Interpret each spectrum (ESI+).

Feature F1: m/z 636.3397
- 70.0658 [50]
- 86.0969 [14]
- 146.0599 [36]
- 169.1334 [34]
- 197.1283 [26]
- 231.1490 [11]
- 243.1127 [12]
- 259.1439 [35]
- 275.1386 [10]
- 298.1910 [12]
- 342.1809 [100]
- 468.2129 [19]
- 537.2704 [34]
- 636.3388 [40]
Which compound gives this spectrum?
C34H46N5O7+; most likely C34H45N5O7 as [M+H]+. No structure assigned. (p = 0.94). Observed at 4.8 min.

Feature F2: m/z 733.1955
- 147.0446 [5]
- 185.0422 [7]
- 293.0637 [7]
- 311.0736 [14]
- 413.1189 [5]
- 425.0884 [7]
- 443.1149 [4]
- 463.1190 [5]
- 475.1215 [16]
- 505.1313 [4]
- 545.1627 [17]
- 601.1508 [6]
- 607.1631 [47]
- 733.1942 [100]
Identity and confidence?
Main product ions: 607.1631 C26H32NaO15+, 545.1627 C25H30NaO12+, 475.1215 C21H24NaO11+, 425.0884 C22H17O9+, 311.0736 C12H16NaO8+, 185.0422 C6H10NaO5+. C32H38NaO18+; most likely C32H38O18 as [M+Na]+. No structure assigned. (p = 0.97). Observed at 4.8 min.

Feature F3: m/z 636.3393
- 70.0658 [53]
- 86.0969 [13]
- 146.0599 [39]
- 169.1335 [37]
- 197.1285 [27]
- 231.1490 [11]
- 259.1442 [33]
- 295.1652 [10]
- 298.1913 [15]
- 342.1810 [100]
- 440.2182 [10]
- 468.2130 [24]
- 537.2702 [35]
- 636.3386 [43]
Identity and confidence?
Fragments: 537.2702 C29H37N4O6+, 342.1810 C19H24N3O3+, 259.1442 C15H19N2O2+, 169.1335 C9H17N2O+, 146.0599 C9H8NO+, 70.0658 C4H8N+. C34H46N5O7+; most likely C34H45N5O7 as [M+H]+. No structure assigned. (p = 0.94). Observed at 4.9 min.

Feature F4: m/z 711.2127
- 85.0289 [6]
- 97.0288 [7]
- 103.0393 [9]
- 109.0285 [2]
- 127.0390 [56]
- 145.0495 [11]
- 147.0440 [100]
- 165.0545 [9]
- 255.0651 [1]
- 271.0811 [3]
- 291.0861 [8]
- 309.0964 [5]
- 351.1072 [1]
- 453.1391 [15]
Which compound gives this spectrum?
C32H39O18+; most likely C32H38O18 as [M+H]+. No structure assigned. (p = 0.74). Observed at 4.9 min.

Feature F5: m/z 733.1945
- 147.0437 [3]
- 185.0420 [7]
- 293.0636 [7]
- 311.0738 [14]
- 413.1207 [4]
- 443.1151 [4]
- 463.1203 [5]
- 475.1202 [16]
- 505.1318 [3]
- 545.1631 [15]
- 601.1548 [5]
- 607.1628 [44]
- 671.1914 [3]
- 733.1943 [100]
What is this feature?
C32H38NaO18+; most likely C32H38O18 as [M+Na]+. No structure assigned. (p = 0.97). Observed at 4.9 min.

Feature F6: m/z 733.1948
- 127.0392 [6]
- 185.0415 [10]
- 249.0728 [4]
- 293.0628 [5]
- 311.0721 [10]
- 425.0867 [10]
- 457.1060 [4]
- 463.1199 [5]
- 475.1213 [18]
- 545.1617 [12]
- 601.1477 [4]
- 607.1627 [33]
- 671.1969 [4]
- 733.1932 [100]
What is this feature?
Main product ions: 607.1627 C26H32NaO15+, 475.1213 C21H24NaO11+. C32H38NaO18+; most likely C32H38O18 as [M+Na]+. No structure assigned. (p = 0.95). Observed at 4.9 min.

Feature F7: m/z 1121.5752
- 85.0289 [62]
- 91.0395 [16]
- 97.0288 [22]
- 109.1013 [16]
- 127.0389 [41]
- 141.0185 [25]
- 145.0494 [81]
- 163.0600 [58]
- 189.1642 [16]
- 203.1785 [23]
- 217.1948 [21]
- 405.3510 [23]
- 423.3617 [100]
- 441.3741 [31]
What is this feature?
C54H89O24+; most likely C54H88O24 as [M+H]+. No structure assigned. (p = 0.87). Observed at 4.9 min.

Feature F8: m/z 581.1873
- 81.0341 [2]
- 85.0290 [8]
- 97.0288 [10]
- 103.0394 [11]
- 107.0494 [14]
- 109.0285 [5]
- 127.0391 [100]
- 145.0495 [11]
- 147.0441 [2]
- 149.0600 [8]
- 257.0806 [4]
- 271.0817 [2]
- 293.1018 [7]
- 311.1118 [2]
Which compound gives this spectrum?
Ion formula C27H33O14+; adduct and structure open. (p = 0.91). Observed at 5.0 min.

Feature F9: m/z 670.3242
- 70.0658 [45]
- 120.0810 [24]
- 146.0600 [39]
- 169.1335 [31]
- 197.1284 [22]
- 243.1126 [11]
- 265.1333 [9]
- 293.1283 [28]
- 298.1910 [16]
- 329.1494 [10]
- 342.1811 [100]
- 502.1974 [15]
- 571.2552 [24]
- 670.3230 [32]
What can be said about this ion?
C37H44N5O7+; most likely C37H43N5O7 as [M+H]+. No structure assigned. (p = 0.98). Observed at 5.0 min.

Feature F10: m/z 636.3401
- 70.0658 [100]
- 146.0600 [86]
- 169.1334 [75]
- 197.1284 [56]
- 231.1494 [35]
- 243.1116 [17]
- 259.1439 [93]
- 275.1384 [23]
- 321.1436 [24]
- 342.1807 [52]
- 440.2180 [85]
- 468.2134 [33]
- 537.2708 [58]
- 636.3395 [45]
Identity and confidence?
Fragment formulas: 259.1439 C15H19N2O2+, 70.0658 C4H8N+. C34H46N5O7+; most likely C34H45N5O7 as [M+H]+. No structure assigned. (p = 0.93). Observed at 5.0 min.

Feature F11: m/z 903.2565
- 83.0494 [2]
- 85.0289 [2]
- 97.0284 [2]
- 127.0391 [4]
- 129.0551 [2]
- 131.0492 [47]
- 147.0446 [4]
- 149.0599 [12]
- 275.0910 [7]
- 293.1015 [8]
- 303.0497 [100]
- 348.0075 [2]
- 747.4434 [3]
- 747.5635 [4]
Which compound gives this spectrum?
Fragment formulas: 303.0497 C15H11O7+, 293.1015 C15H17O6+, 149.0599 C9H9O2+, 131.0492 C9H7O+. C42H47O22+; most likely C42H46O22 as [M+H]+. No structure assigned. (p = 0.92). Observed at 5.0 min.
Ranked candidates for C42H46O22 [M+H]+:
CC1OC(OCC2OC(Oc3c(-c4ccc(O)c(O)c4)oc4cc(OC5OC(CO)C(O)C(O)C5O)cc(O)c4c3=O)C(O)C(O)C2O)C(O)C(O)C1OC(=O)C=Cc1ccccc1 (in silico), p=7%
CC1OC(Oc2c(-c3ccc(O)c(OC4OC(CO)C(O)C(O)C4O)c3)oc3cc(O)cc(O)c3c2=O)C(OC2OC(COC(=O)C=Cc3ccccc3)C(O)C(O)C2O)C(O)C1O, p=4%
none of these, p=89%

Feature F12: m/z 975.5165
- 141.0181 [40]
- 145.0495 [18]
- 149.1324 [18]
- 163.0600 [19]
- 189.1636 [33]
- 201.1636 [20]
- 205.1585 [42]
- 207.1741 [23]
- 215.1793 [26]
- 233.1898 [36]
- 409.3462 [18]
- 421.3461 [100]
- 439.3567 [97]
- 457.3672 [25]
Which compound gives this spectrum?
Main product ions: 439.3567 C30H47O2+, 421.3461 C30H45O+, 233.1898 C16H25O+, 205.1585 C14H21O+, 189.1636 C14H21+, 141.0181 C6H5O4+. C48H79O20+; most likely C48H78O20 as [M+H]+. No structure assigned. (p = 0.92). Observed at 5.0 min.

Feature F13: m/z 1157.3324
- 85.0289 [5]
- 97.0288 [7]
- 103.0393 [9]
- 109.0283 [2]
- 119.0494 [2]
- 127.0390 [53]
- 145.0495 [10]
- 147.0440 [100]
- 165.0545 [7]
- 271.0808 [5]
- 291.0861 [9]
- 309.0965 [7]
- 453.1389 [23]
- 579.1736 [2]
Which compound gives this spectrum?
Ion formula C54H61O28+; adduct and structure open. Class: Saccharolipids. (p = 0.95). Observed at 5.1 min.
Ranked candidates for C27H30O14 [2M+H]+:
Cc1occc(=O)c1OC1OC(COC(=O)CC(C)(O)CC(=O)O)C(O)C(OC(=O)C=Cc2ccc(O)cc2)C1O, p=13%
Cc1occc(=O)c1OC1OC(COC(=O)CC(C)(O)CC(=O)O)C(O)C(O)C1OC(=O)C=Cc1ccc(O)cc1, p=5%
none of these, p=82%

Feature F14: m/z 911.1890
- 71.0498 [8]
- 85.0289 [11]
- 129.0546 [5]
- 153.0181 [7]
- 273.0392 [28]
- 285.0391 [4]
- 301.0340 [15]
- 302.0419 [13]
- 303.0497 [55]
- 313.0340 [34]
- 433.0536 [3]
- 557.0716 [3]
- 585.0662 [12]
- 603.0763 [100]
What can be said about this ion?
C42H39O23+; most likely C42H38O23 as [M+H]+. No structure assigned. (p = 0.92). Observed at 5.3 min.
Ranked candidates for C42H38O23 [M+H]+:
CC1OC(OCC2OC(Oc3c(-c4ccc(O)c(O)c4)oc4c(C56OC5(c5ccc(O)c(O)c5)Oc5cc(O)cc(O)c5C6=O)c(O)cc(O)c4c3=O)C(O)C(O)C2O)C(O)C(O)C1O (in silico), p=16%
none of these, p=84%

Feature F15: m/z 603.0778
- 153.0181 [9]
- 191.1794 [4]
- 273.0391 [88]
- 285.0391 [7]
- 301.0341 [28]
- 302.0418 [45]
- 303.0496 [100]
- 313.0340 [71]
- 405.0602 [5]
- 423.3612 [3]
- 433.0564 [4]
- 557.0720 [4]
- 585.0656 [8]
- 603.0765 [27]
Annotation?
Ion formula C30H19O14+; adduct and structure open. (p = 0.99). Observed at 5.3 min.

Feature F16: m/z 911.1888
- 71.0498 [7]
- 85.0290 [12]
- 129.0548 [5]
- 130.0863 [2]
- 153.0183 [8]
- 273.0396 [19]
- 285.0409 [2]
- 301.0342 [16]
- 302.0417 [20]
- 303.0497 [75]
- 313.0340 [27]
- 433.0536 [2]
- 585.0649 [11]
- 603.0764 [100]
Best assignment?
C42H39O23+; most likely C42H38O23 as [M+H]+. No structure assigned. (p = 0.92). Observed at 5.3 min.
Ranked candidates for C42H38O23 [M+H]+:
CC1OC(OCC2OC(Oc3c(-c4ccc(O)c(O)c4)oc4c(C56OC5(c5ccc(O)c(O)c5)Oc5cc(O)cc(O)c5C6=O)c(O)cc(O)c4c3=O)C(O)C(O)C2O)C(O)C(O)C1O (in silico), p=16%
none of these, p=84%

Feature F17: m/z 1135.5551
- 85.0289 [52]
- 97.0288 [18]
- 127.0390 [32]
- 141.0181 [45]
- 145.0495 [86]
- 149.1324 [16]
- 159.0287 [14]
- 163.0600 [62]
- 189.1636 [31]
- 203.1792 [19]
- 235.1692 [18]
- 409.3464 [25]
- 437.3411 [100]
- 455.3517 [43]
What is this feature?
C54H87O25+; most likely C54H86O25 as [M+H]+. No structure assigned. (p = 0.97). Observed at 5.3 min.

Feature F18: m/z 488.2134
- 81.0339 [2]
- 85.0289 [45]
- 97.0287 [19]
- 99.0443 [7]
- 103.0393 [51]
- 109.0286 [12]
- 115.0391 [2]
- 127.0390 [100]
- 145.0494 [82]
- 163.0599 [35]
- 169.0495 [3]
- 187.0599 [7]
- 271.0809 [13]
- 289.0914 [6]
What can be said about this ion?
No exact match. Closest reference: 2-(hydroxymethyl)-6-[[3,4,5-trihydroxy-6-(4-prop-2-enylphenoxy)oxan-2-yl]methoxy]oxane-3,4,5-triol, C=CCc1ccc(OC2OC(COC3OC(CO)C(O)C(O)C3O)C(O)C(O)C2O)cc1 ([M+NH4]+ 476.2126), shifted by +12.0000 (+C). Formula C22H30O11, [M+NH4]+. Treat the relationship as a lead only. Observed at 5.4 min.

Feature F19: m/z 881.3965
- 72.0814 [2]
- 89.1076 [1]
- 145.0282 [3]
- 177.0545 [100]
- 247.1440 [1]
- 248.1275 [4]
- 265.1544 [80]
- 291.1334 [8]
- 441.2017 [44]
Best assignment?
Peaks explained: 265.1544 C14H21N2O3+, 177.0545 C10H9O3+. Ion formula C48H57N4O12+; adduct and structure open. Class: Cinnamic acids and derivatives. (p = 0.97). Observed at 5.5 min.
Ranked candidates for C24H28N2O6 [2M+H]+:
Diferuloyl putrescine, COc1cc(C=CC(=O)NCCCCNC(=O)C=Cc2ccc(O)c(OC)c2)ccc1O, p=30%
none of these, p=70%

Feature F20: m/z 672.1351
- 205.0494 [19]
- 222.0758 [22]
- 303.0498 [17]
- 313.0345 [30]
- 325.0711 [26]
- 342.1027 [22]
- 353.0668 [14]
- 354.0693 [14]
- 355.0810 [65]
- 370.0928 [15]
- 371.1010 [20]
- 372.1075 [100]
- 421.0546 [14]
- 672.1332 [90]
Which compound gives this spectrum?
Not annotated. Observed at 5.6 min.

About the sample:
Sample origin: Styphnolobium japonicum
Acquired on: Orbitrap Fusion
Study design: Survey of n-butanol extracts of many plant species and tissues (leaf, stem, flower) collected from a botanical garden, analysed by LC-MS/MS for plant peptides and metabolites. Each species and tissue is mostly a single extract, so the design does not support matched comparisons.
Setting: botanical garden, adult live plants
Data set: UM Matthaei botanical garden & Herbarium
